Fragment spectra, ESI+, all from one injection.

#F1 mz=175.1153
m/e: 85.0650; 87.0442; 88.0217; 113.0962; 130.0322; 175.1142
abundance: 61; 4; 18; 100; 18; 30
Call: The ion is C9H19OS+. Estimated probability 1.00. Elutes at 161 s.
Peak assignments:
  85.0650 = C5H9O+ loss of C4H10S
  113.0962 = C7H13O+ loss of C2H6S
  175.1142 = C9H19OS+ precursor
Candidates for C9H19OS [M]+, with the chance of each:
  CCCCC(=O)CC[S+](C)C (in silico) 0.12
  CC(C)CC(=O)CC[S+](C)C (in silico) 0.07
  something else 0.81

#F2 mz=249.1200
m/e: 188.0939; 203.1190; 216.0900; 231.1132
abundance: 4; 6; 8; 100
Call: Unassigned. Elutes at 175 s.

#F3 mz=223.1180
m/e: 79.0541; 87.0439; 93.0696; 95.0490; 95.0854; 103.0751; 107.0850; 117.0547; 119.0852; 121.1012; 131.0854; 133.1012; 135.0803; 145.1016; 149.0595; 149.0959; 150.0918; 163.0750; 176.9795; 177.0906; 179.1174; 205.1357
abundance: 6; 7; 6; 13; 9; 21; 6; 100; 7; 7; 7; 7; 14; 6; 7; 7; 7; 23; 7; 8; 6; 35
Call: Ion C9H19O6+, likely [M+H]+ of C9H18O6; structure open. Estimated probability 0.96. Elutes at 172 s.
Peak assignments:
  79.0541 = C6H7+ loss of C3H12O6
  87.0439 = C4H7O2+ loss of C5H12O4
  93.0696 = C7H9+ loss of C2H10O6
  95.0490 = C6H7O+ loss of C3H12O5
  95.0854 = C7H11+ loss of C2H8O6
  103.0751 = C5H11O2+ loss of C4H8O4
  107.0850 = C8H11+ loss of CH8O6
  117.0547 = C5H9O3+ loss of C4H10O3
Candidates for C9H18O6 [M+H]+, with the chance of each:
  2-[2-(2-hydroxyethoxy)ethoxy]ethyl 2-hydroxypropanoate, CC(O)C(=O)OCCOCCOCCO 0.10
  2-[2-(2-hydroxyethoxy)ethoxy]ethyl 2-methoxyacetate, COCC(=O)OCCOCCOCCO 0.03
  something else 0.87

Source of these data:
Source given for the study: environmental samples
MS platform: Q Exactive
Setting: coral reef, Moorea
Extract: solid-phase extraction (PPL)
Material: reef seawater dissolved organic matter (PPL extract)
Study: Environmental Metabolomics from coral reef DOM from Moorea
